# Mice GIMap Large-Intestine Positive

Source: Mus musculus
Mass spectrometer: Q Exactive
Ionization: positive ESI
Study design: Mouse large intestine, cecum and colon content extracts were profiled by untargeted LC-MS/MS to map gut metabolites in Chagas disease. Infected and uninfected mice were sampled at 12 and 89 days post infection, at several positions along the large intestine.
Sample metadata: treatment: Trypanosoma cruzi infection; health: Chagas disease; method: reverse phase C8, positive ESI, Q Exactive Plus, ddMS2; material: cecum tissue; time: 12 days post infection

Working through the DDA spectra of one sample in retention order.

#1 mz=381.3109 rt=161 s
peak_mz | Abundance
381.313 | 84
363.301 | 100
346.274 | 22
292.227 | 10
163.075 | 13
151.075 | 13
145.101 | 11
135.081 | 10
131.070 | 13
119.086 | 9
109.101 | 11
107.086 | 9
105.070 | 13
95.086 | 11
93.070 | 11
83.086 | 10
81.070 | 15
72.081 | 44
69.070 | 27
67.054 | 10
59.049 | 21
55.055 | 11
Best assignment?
Best ion formula, uncertain: C22H41N2O3+.
Annotated peaks: m/z 55.055 C4H7+; m/z 59.049 C3H7O+; m/z 67.054 C5H7+; m/z 69.070 C5H9+; m/z 72.081 C4H10N+; m/z 81.070 C6H9+; m/z 83.086 C6H11+; m/z 93.070 C7H9+; m/z 95.086 C7H11+; m/z 105.070 C8H9+; m/z 107.086 C8H11+; m/z 109.101 C8H13+; m/z 119.086 C9H11+; m/z 131.070 C6H11O3+; m/z 135.081 C9H11O+; m/z 145.101 C11H13+; m/z 151.075 C9H11O2+; m/z 163.075 C10H11O2+; m/z 292.227 C18H30NO2+; m/z 346.274 C22H36NO2+; m/z 363.301 C22H39N2O2+; m/z 381.313 C22H41N2O3+ (precursor)

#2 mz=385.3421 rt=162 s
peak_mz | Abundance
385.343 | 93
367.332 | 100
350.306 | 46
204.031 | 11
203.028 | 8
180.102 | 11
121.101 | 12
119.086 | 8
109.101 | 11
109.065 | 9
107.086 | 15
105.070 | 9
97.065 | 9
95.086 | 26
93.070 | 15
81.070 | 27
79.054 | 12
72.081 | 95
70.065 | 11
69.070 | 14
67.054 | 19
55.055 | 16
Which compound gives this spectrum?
Likely formula C22H44N2O3 ([M+H]+, ion C22H45N2O3+). Likely class: Fatty Acyls.
Annotated peaks: m/z 55.055 C4H7+; m/z 67.054 C5H7+; m/z 69.070 C5H9+; m/z 70.065 C4H8N+; m/z 72.081 C4H10N+; m/z 79.054 C6H7+; m/z 81.070 C6H9+; m/z 93.070 C7H9+; m/z 95.086 C7H11+; m/z 97.065 C6H9O+; m/z 105.070 C8H9+; m/z 107.086 C8H11+; m/z 109.065 C7H9O+; m/z 109.101 C8H13+; m/z 119.086 C9H11+; m/z 121.101 C9H13+; m/z 180.102 C10H14NO2+; m/z 350.306 C22H40NO2+; m/z 367.332 C22H43N2O2+; m/z 385.343 C22H45N2O3+ (precursor)

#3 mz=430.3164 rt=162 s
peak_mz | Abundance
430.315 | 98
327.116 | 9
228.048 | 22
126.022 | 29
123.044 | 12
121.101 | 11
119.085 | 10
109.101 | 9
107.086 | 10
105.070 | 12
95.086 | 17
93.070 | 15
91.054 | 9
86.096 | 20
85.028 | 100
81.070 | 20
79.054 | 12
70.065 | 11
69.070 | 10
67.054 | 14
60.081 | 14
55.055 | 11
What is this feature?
Lipid: CAR 16:1;O2 (C23H43NO6, [M+H]+).
Annotated peaks: m/z 55.055 C4H7+; m/z 60.081 C3H10N+; m/z 67.054 C5H7+; m/z 69.070 C5H9+; m/z 70.065 C4H8N+; m/z 79.054 C6H7+; m/z 81.070 C6H9+; m/z 85.028 C4H5O2+; m/z 86.096 C5H12N+; m/z 91.054 C7H7+; m/z 93.070 C7H9+; m/z 95.086 C7H11+; m/z 105.070 C8H9+; m/z 107.086 C8H11+; m/z 109.101 C8H13+; m/z 119.085 C9H11+; m/z 121.101 C9H13+; m/z 123.044 C7H7O2+; m/z 430.315 C23H44NO6+ (precursor)

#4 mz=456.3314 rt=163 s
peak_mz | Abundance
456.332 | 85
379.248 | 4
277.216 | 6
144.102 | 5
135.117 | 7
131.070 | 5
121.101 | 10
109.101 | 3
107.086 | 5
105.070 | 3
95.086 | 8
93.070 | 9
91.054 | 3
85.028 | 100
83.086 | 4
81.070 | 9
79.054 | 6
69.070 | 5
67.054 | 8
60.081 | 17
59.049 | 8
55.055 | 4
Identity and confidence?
Fragments are those of a acylcarnitine. Mass fits CAR 18:2;O2, C25H45NO6, as [M+H]+.
Annotated peaks: m/z 55.055 C4H7+; m/z 59.049 C3H7O+; m/z 60.081 C3H10N+; m/z 67.054 C5H7+; m/z 69.070 C5H9+; m/z 79.054 C6H7+; m/z 81.070 C6H9+; m/z 83.086 C6H11+; m/z 85.028 C4H5O2+; m/z 93.070 C7H9+; m/z 95.086 C7H11+; m/z 107.086 C8H11+; m/z 121.101 C9H13+; m/z 131.070 C6H11O3+; m/z 135.117 C10H15+; m/z 144.102 C7H14NO2+; m/z 277.216 C18H29O2+; m/z 379.248 C22H35O5+; m/z 456.332 C25H46NO6+ (precursor)

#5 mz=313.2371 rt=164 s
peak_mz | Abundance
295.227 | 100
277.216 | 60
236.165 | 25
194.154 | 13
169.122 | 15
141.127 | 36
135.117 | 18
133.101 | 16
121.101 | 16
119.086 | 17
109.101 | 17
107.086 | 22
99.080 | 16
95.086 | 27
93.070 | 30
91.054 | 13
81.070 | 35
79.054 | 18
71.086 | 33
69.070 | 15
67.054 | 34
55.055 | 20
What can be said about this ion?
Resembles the [M+H]+ spectrum of FA 18:3;O (m/z 295.2268); the precursor differs by +H2O. Ion formula C18H33O4+. The scaffold is a hypothesis.
Annotated peaks: m/z 55.055 C4H7+; m/z 67.054 C5H7+; m/z 69.070 C5H9+; m/z 71.086 C5H11+; m/z 79.054 C6H7+; m/z 81.070 C6H9+; m/z 91.054 C7H7+; m/z 93.070 C7H9+; m/z 95.086 C7H11+; m/z 99.080 C6H11O+; m/z 107.086 C8H11+; m/z 109.101 C8H13+; m/z 119.086 C9H11+; m/z 121.101 C9H13+; m/z 133.101 C10H13+; m/z 135.117 C10H15+; m/z 141.127 C9H17O+; m/z 169.122 C10H17O2+; m/z 277.216 C18H29O2+; m/z 295.227 C18H31O3+
